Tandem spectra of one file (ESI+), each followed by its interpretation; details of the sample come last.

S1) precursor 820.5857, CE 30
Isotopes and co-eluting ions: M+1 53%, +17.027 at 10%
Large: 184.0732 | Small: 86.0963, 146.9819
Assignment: Ion C47H83NO8P+, likely [M+H]+ of C47H82NO8P; structure open. Class: Glycerophospholipids. Retention 11.7 min.
Peak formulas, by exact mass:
86.0963 C5H12N+
184.0732 C5H15NO4P+

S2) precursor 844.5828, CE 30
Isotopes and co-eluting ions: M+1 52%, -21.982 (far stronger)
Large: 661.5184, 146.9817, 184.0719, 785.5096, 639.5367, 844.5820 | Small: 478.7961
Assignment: Ion C47H84NNaO8P+, likely [M+Na]+ of C47H84NO8P; structure open. Class: Glycerophospholipids. Retention 11.6 min.
Peak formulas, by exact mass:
146.9817 C2H5NaO4P+
184.0719 C9H12O4+•
639.5367 C45H69NO+•
661.5184 C44H69O4+
785.5096 C44H75NaO8P+ (loss of C3H9N)
844.5820 C47H84NNaO8P+ (precursor)

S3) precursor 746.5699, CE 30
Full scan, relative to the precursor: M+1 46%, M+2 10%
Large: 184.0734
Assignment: Ion C41H81NO8P+, likely [M+H]+ of C41H80NO8P; structure open. Class: Glycerophospholipids. Retention 11.6 min.
Peak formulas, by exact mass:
184.0734 C5H15NO4P+

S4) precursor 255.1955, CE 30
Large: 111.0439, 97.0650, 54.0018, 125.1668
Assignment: Ion formula C15H27O3+; adduct and structure open. Retention 11.6 min.
Ranked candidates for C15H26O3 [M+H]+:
0.18 2-ethoxy-6-octyl-2H-pyran-5-one, CCCCCCCCC1OC(OCC)C=CC1=O
0.82 not listed
Peak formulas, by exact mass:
97.0650 C6H9O+
111.0439 C6H7O2+

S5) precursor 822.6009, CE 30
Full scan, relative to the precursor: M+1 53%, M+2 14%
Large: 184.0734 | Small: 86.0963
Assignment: Best ion formula, uncertain: C47H85NO8P+. Retention 11.6 min.
Peak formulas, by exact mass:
184.0734 C5H15NO4P+

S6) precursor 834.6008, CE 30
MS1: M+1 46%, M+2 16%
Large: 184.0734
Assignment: Ion C48H85NO8P+, likely [M+H]+ of C48H84NO8P; structure open. Class: Glycerophospholipids. Retention 11.7 min.
Peak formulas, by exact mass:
184.0734 C5H15NO4P+

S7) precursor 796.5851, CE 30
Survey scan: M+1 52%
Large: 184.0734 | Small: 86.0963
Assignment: Best ion formula, uncertain: C45H83NO8P+. Retention 11.6 min.
Peak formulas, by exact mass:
184.0734 C5H15NO4P+

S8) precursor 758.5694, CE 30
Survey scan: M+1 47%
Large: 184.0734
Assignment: Lipid PC 34:2 (C42H80NO8P, [M+H]+); chains and positions are not fixed. Retention 11.6 min.
Peak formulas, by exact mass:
184.0734 C5H15NO4P+

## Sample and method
Sample origin: Caenorhabditis elegans
Acquired on: Thermo Orbitrap ID-X Tribrid
Sample: method: positive mode lipidomics, C18; medium: NGM plates with OP50, 51 mM NaCl; time: day 1 adult; genotype: wild type; material: whole worms (day 1 adults); sample source: C.Elegans tissue
Study: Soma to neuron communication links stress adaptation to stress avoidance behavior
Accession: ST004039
